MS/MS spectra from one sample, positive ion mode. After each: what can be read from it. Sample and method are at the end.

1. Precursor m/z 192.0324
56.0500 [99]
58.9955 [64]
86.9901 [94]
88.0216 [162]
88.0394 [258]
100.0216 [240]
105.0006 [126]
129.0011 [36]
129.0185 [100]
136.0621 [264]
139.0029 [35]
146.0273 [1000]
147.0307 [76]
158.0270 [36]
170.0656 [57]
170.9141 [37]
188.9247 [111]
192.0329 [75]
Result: Ion C6H10NO4S+, likely [M+H]+ of C6H9NO4S; structure open. Likely class: Carboxylic acids and derivatives. (p = 0.94). RT = 0.4 min.
Candidates for C6H9NO4S [M+H]+, with the chance of each: 2-methyl-1,3-thiazolidine-2,4-dicarboxylic acid, CC1(C(=O)O)NC(C(=O)O)CS1: 0.26; thiomorpholine-3,5-dicarboxylic acid, O=C(O)C1CSCC(C(=O)O)N1: 0.12; 2-(carboxymethyl)-1,3-thiazolidine-4-carboxylic acid, O=C(O)CC1NC(C(=O)O)CS1: 0.10; thiomorpholine-2,5-dicarboxylic acid, O=C(O)C1CSC(C(=O)O)CN1: 0.07; not listed: 0.45
Assigned peaks: 56.0500 C3H6N+; 58.9955 C2H3S+; 86.9901 C3H3OS+; 88.0216 C3H6NS+; 88.0394 C3H6NO2+; 100.0216 C4H6NS+ (loss of C2H4O4); 105.0006 C3H5O2S+ (loss of C3H5NO2); 129.0185 C5H5O4+ (loss of CH5NS); 146.0273 C5H8NO2S+ (loss of CH2O2); 192.0329 C6H10NO4S+ precursor

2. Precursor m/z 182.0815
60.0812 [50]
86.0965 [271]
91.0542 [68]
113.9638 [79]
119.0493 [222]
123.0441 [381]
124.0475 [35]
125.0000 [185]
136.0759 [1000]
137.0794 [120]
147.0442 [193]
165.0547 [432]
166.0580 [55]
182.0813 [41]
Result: Formula C9H11NO3, ion [M+H]+. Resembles Tyrosine (NC(Cc1ccc(O)cc1)C(=O)O) but not peak for peak; possibly an isomer. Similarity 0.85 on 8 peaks. RT = 0.4 min.
Assigned peaks: 91.0542 C7H7+ (loss of C2H5NO3); 119.0493 C8H7O+ (loss of CH5NO2); 123.0441 C7H7O2+ (loss of C2H5NO); 136.0759 C8H10NO+ (loss of CH2O2); 147.0442 C9H7O2+ (loss of H2O + NH3); 165.0547 C9H9O3+ (loss of NH3); 182.0813 C9H12NO3+ precursor

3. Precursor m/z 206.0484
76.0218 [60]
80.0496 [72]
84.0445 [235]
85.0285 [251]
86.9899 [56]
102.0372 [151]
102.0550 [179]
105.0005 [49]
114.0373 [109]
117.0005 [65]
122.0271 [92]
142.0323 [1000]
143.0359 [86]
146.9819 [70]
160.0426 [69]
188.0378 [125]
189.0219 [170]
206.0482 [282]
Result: Ion C7H12NO4S+, likely [M+H]+ of C7H11NO4S; structure open. Likely class: Carboxylic acids and derivatives. (p = 0.89). RT = 0.4 min.
Candidates for C7H11NO4S [M+H]+, with the chance of each: 4-[[(1R)-1-carboxy-2-sulfanylethyl]amino]but-2-enoic acid, O=C(O)C=CCNC(CS)C(=O)O: 0.17; O=C(O)CCC1NC(C(=O)O)CS1 (in silico): 0.13; 4-[(2R)-2-amino-2-carboxyethyl]sulfanylbut-2-enoic acid, NC(CSCC=CC(=O)O)C(=O)O: 0.04; not listed: 0.66
Assigned peaks: 76.0218 C2H6NS+; 80.0496 C5H6N+; 84.0445 C4H6NO+; 85.0285 C4H5O2+; 86.9899 C3H3OS+; 102.0372 C4H8NS+; 102.0550 C4H8NO2+; 105.0005 C3H5O2S+; 114.0373 C5H8NS+ (loss of C2H4O4); 117.0005 C4H5O2S+ (loss of C3H7NO2); 122.0271 C3H8NO2S+ (loss of C4H4O2); 142.0323 C6H8NOS+ (loss of CH2O2 + H2O); 160.0426 C6H10NO2S+ (loss of CH2O2); 188.0378 C7H10NO3S+ (loss of H2O); 189.0219 C7H9O4S+ (loss of NH3); 206.0482 C7H12NO4S+ precursor

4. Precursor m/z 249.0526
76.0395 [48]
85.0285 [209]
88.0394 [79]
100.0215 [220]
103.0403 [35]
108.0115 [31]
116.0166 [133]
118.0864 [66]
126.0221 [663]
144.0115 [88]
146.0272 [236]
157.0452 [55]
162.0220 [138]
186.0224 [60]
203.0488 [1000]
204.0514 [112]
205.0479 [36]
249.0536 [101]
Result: Ion C8H13N2O5S+, likely [M+H]+ of C8H12N2O5S; structure open. (p = 0.93). RT = 0.5 min.
Candidates for C8H12N2O5S [M+H]+, with the chance of each: CC1(C(=O)O)NC(C(=O)NCC(=O)O)CS1 (in silico): 0.11; O=C(O)CNC(=O)C1CSCC(C(=O)O)N1 (in silico): 0.08; not listed: 0.81
Assigned peaks: 76.0395 C2H6NO2+; 85.0285 C4H5O2+; 88.0394 C3H6NO2+; 100.0215 C4H6NS+; 116.0166 C4H6NOS+; 118.0864 C5H12NO2+; 126.0221 C2H8NO3S+; 144.0115 C5H6NO2S+; 146.0272 C5H8NO2S+; 162.0220 C5H8NO3S+ (loss of C3H5NO2); 186.0224 C7H8NO3S+ (loss of CH5NO2); 203.0488 C7H11N2O3S+ (loss of CH2O2); 249.0536 C8H13N2O5S+ precursor

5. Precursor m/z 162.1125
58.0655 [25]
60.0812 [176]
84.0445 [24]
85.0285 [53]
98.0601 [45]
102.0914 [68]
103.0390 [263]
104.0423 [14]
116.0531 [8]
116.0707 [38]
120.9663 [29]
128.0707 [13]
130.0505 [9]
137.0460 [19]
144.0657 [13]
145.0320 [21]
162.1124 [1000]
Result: The ion is C7H16NO3+. (p = 1.00). RT = 0.5 min.
Assigned peaks: 58.0655 C3H8N+; 60.0812 C3H10N+; 84.0445 C4H6NO+ (loss of C3H10O2); 85.0285 C4H5O2+ (loss of C3H11NO); 98.0601 C5H8NO+ (loss of C2H8O2); 102.0914 C5H12NO+ (loss of C2H4O2); 103.0390 C4H7O3+ (loss of C3H9N); 116.0707 C5H10NO2+ (loss of C2H6O); 128.0707 C6H10NO2+ (loss of CH6O); 162.1124 C7H16NO3+ precursor

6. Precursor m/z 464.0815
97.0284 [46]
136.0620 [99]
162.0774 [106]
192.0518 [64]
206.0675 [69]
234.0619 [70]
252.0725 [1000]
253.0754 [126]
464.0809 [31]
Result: [M+H]+ of 2-[[9-[(2S,3S,4R,5R)-3,4-dihydroxy-5-(phosphonooxymethyl)oxolan-2-yl]purin-6-yl]amino]butanedioic acid (C14H18N5O11P); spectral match. O=C(O)CC(Nc1ncnc2c1ncn2C1OC(COP(=O)(O)O)C(O)C1O)C(=O)O. RT = 0.5 min.
Assigned peaks: 97.0284 C5H5O2+; 136.0620 C5H6N5+ protonated adenine; 192.0518 C7H6N5O2+; 464.0809 C14H19N5O11P+ precursor

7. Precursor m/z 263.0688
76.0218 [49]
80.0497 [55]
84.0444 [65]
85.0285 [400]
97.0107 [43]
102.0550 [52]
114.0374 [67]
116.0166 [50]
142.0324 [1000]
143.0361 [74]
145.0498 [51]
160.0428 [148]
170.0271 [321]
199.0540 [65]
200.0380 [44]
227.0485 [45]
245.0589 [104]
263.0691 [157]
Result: The ion is C9H15N2O5S+. Likely class: Carboxylic acids and derivatives. (p = 0.99). RT = 0.5 min.
Candidates for C9H16N2O6S [M+H-H2O]+, with the chance of each: O=C(O)CCC(O)NC(CS)C(=O)NCC(=O)O (in silico): 0.16; not listed: 0.84
Assigned peaks: 76.0218 C2H6NS+; 80.0497 C5H6N+; 84.0444 C4H6NO+; 85.0285 C4H5O2+; 97.0107 C5H5S+; 102.0550 C4H8NO2+; 114.0374 C5H8NS+; 116.0166 C4H6NOS+; 142.0324 C6H8NOS+; 145.0498 C6H9O4+; 160.0428 C6H10NO2S+; 170.0271 C7H8NO2S+ (loss of C2H7NO3); 199.0540 C8H11N2O2S+ (loss of CH2O2 + H2O); 200.0380 C8H10NO3S+ (loss of CH5NO2); 227.0485 C9H11N2O3S+ (loss of 2 H2O); 245.0589 C9H13N2O4S+ (loss of H2O); 263.0691 C9H15N2O5S+ precursor

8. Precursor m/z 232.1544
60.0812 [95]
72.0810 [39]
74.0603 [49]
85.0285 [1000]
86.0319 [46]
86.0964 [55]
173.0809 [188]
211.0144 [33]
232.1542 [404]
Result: Lipid CAR 4:0 (C11H21NO4, [M+H]+), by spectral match. (acylcarnitine). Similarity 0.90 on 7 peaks. RT = 0.5 min.
Assigned peaks: 60.0812 C3H10N+; 85.0285 C4H5O2+; 173.0809 C8H13O4+ (loss of C3H9N); 232.1542 C11H22NO4+ precursor

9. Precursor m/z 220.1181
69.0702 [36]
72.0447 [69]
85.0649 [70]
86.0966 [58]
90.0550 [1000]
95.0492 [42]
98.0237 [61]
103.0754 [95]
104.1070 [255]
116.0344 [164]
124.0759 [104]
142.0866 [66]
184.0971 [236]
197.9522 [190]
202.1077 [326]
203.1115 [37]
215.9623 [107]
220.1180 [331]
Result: Level 2: pantothenic acid | C9H17NO5 | [M+H]+ | CC(C)(CO)C(O)C(=O)NCCC(=O)O. RT = 0.6 min.
Assigned peaks: 69.0702 C5H9+; 72.0447 C3H6NO+; 85.0649 C5H9O+; 86.0966 C5H12N+; 90.0550 C3H8NO2+; 95.0492 C6H7O+; 98.0237 C4H4NO2+; 103.0754 C5H11O2+ (piece *C(O)C(C)(C)CO); 116.0344 C4H6NO3+ (piece *C(=O)NCCC(=O)O); 124.0759 C7H10NO+ (loss of C2H8O4); 142.0866 C7H12NO2+ (loss of C2H6O3); 184.0971 C9H14NO3+ (loss of 2 H2O); 202.1077 C9H16NO4+ (loss of H2O); 220.1180 C9H18NO5+ precursor

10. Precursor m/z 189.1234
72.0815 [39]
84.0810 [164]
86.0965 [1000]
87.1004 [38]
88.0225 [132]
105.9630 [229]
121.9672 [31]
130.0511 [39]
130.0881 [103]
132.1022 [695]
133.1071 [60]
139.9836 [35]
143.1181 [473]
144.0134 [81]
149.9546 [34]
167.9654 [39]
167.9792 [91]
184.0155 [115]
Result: Ion C8H17N2O3+, likely [M+H]+ of C8H16N2O3; structure open. (p = 0.95). RT = 0.7 min.
Candidates for C8H16N2O3 [M+H]+, with the chance of each: Gly-Leu, CC(C)CC(NC(=O)CN)C(=O)O: 0.34; Gly-Ile, CCC(C)C(NC(=O)CN)C(=O)O: 0.08; not listed: 0.58
Assigned peaks: 84.0810 C5H10N+; 86.0965 C5H12N+; 132.1022 C6H14NO2+ (loss of C2H3NO); 143.1181 C7H15N2O+ (loss of CH2O2)

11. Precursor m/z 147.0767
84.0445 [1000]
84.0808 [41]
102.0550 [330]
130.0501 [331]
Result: Putatively Glutamine (C5H10N2O3, [M+H]+): N=C(O)CCC(N)C(=O)O. Belongs to Organic acids and derivatives / Carboxylic acids and derivatives. RT = 0.7 min.
Assigned peaks: 84.0445 C4H6NO+ (loss of CH5NO2); 102.0550 C4H8NO2+ (loss of CH3NO); 130.0501 C5H8NO3+ (loss of NH3)

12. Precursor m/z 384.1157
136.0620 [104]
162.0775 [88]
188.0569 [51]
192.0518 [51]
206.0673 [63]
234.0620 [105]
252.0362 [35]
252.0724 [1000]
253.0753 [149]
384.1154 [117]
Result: Level 2: S-N6-succinyladenosine | C14H17N5O8 | [M+H]+ | O=C(O)CC(Nc1ncnc2c1ncn2C1OC(CO)C(O)C1O)C(=O)O. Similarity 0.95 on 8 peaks. RT = 0.7 min.
Assigned peaks: 136.0620 C5H6N5+ protonated adenine; 162.0775 C7H8N5+; 188.0569 C8H6N5O+; 252.0724 C9H10N5O4+ (piece *n1cnc2c(NC(CC(=O)O)C(=O)O)ncnc21); 384.1154 C14H18N5O8+ precursor

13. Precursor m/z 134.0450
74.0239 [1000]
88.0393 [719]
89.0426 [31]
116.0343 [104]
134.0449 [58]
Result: Best structure, with high confidence: Aspartic acid, NC(CC(=O)O)C(=O)O (C4H7NO4, [M+H]+). Likely class: Carboxylic acids and derivatives. (p = 0.97). RT = 0.7 min.
Candidates for C4H7NO4 [M+H]+, with the chance of each: Aspartic acid, NC(CC(=O)O)C(=O)O: 0.97; not listed: 0.03
Assigned peaks: 74.0239 C2H4NO2+ (loss of C2H4O2); 88.0393 C3H6NO2+ (loss of CH2O2); 116.0343 C4H6NO3+ (loss of H2O); 134.0449 C4H8NO4+ precursor

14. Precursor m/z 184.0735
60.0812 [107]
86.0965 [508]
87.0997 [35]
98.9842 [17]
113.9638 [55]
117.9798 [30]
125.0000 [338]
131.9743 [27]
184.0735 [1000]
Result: [M+H]+, C5H14NO4P, C[N+](C)(C)CCOP(=O)([O-])O, Phosphocholine [level 2]. RT = 0.8 min.
Assigned peaks: 60.0812 C3H10N+ protonated trimethylamine; 86.0965 C5H12N+ (loss of H3PO4); 98.9842 H4O4P+ (loss of C5H11N); 125.0000 C2H6O4P+ (loss of C3H9N); 184.0735 C5H15NO4P+ precursor

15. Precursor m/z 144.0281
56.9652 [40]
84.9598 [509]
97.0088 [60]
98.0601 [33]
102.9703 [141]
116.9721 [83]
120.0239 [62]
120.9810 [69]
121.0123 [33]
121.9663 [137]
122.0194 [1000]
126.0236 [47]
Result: Unassigned. RT = 0.8 min

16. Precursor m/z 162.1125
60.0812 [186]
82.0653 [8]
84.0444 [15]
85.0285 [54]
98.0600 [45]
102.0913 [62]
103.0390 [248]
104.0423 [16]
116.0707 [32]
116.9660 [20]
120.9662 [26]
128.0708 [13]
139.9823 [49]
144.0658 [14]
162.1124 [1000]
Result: The ion is C7H16NO3+. (p = 1.00). RT = 0.8 min.
Assigned peaks: 60.0812 C3H10N+; 84.0444 C4H6NO+ (loss of C3H10O2); 85.0285 C4H5O2+ (loss of C3H11NO); 98.0600 C5H8NO+ (loss of C2H8O2); 102.0913 C5H12NO+ (loss of C2H4O2); 103.0390 C4H7O3+ (loss of C3H9N); 116.0707 C5H10NO2+ (loss of C2H6O); 128.0708 C6H10NO2+ (loss of CH6O); 162.1124 C7H16NO3+ precursor

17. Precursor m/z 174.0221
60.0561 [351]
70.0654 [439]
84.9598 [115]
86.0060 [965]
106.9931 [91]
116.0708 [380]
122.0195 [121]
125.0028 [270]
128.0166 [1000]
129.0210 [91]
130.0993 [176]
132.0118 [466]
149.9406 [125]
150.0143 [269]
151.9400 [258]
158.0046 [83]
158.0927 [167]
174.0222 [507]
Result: The ion is C6H8NO3S+. (p = 0.95). RT = 0.9 min.
Candidates for C6H7NO3S [M+H]+, with the chance of each: 7-oxo-4-thia-1-azabicyclo[3.2.0]heptane-2-carboxylic acid, O=C(O)C1CSC2CC(=O)N21: 0.15; CC(=O)C1=NC(C(=O)O)CS1 (in silico): 0.15; 7-oxo-4-thia-1-azabicyclo[3.2.0]heptane-3-carboxylic acid, O=C(O)C1CN2C(=O)CC2S1: 0.08; not listed: 0.62
Assigned peaks: 70.0654 C4H8N+; 86.0060 C3H4NS+ (loss of C3H4O3); 128.0166 C5H6NOS+ (loss of CH2O2); 132.0118 C4H6NO2S+ (loss of C2H2O); 174.0222 C6H8NO3S+ precursor

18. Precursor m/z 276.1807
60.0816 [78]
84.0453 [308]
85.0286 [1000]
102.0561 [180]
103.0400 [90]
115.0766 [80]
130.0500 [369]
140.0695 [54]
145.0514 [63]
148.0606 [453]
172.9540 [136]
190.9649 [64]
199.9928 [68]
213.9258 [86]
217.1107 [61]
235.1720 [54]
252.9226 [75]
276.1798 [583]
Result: CAR 6:0;O, C13H25NO5, [M+H]+; acylcarnitine by its class-specific fragments. RT = 1.0 min.
Assigned peaks: 60.0816 C3H10N+; 84.0453 C4H6NO+; 85.0286 C4H5O2+; 102.0561 C4H8NO2+; 103.0400 C4H7O3+; 130.0500 C5H8NO3+; 148.0606 C5H10NO4+; 276.1798 C13H26NO5+ precursor

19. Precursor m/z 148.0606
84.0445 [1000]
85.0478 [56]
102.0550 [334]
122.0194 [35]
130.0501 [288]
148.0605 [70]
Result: glutamic acid, C5H9NO4, [M+H]+, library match (level 2). SMILES NC(CCC(=O)O)C(=O)O Co-elutes with scan 18, which gives this ion as a fragment: possibly formed in the source. RT = 1.0 min.
Assigned peaks: 84.0445 C4H6NO+ (loss of CH2O2 + H2O); 102.0550 C4H8NO2+ (loss of CH2O2); 130.0501 C5H8NO3+ (loss of H2O); 148.0605 C5H10NO4+ precursor

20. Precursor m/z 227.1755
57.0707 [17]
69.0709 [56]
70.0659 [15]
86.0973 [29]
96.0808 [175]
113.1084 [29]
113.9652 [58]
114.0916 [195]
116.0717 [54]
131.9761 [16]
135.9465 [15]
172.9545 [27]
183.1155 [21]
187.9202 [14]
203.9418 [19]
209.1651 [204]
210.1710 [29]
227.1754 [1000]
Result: The ion is C12H23N2O2+. (p = 0.99). RT = 1.1 min.
Assigned peaks: 57.0707 C4H9+; 69.0709 C5H9+; 70.0659 C4H8N+; 86.0973 C5H12N+; 96.0808 C6H10N+; 113.1084 C6H13N2+; 114.0916 C6H12NO+; 116.0717 C5H10NO2+; 209.1651 C12H21N2O+ (loss of H2O); 227.1754 C12H23N2O2+ precursor

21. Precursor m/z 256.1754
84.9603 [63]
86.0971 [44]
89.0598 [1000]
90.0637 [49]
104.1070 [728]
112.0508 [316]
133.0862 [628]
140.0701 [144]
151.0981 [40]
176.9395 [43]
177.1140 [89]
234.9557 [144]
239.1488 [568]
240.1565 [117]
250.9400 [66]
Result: The ion is C10H26NO6+. (p = 1.00). RT = 1.1 min.
Assigned peaks: 89.0598 C4H9O2+; 133.0862 C6H13O3+; 239.1488 C10H23O6+ (loss of NH3)

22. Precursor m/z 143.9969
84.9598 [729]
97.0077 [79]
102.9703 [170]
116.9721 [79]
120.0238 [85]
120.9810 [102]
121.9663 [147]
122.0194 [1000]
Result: Unassigned. RT = 1.1 min

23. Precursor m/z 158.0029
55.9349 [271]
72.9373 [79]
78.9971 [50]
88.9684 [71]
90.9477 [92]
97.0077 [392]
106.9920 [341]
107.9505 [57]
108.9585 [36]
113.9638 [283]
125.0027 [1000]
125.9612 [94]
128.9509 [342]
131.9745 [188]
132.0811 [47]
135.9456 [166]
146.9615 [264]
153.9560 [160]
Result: Unassigned. RT = 1.2 min

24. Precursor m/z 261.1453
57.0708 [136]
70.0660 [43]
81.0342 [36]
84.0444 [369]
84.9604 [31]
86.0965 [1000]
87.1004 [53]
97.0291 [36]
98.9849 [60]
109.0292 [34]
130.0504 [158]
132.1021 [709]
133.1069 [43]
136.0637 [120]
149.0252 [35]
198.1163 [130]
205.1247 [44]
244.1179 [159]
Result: [M+H]+ of gamma-Glutamylleucine (C11H20N2O5); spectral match. CC(C)CC(N=C(O)CCC(N)C(=O)O)C(=O)O Regioisomers cannot be ruled out by MS2. Class: Organic acids and derivatives / Carboxylic acids and derivatives. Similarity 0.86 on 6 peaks. RT = 1.3 min.
Assigned peaks: 84.0444 C4H6NO+; 86.0965 C5H12N+; 130.0504 C5H8NO3+; 132.1021 C6H14NO2+; 244.1179 C11H18NO5+ (loss of NH3)

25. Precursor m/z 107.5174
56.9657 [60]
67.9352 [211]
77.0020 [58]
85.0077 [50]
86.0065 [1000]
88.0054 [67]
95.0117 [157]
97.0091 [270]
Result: Not annotated. RT = 1.3 min

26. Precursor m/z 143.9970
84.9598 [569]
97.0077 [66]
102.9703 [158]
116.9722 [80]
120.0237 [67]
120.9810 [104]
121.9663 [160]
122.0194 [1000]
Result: Unassigned. RT = 1.3 min

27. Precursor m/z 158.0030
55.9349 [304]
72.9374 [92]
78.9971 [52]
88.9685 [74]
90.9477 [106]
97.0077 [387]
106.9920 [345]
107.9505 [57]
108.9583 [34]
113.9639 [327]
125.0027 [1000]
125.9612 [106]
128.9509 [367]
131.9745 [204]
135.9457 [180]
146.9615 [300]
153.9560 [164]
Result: Unknown. RT = 1.4 min

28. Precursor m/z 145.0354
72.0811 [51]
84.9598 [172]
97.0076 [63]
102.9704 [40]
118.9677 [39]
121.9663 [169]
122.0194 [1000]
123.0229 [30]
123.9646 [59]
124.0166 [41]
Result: Unassigned. RT = 1.4 min

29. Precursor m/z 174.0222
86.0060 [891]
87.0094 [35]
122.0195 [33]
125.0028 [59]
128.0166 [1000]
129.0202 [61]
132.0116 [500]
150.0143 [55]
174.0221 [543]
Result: Ion C6H8NO3S+, likely [M+H]+ of C6H7NO3S; structure open. (p = 0.77). RT = 1.4 min.
Candidates for C6H7NO3S [M+H]+, with the chance of each: CC(=O)C1=NC(C(=O)O)CS1 (in silico): 0.21; 7-oxo-4-thia-1-azabicyclo[3.2.0]heptane-2-carboxylic acid, O=C(O)C1CSC2CC(=O)N21: 0.07; not listed: 0.72
Assigned peaks: 86.0060 C3H4NS+ (loss of C3H4O3); 128.0166 C5H6NOS+ (loss of CH2O2); 132.0116 C4H6NO2S+ (loss of C2H2O); 174.0221 C6H8NO3S+ precursor

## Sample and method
Sample origin: Mus musculus
Mass spectrometer: Q-Exactive
Preparation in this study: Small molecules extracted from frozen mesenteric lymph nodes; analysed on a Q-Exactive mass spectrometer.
Genotype: LDLR knockout
Material: mesenteric lymph node
Medium: high-fat diet
Study: Mouse Mesenteric Lymph Node Metabolites
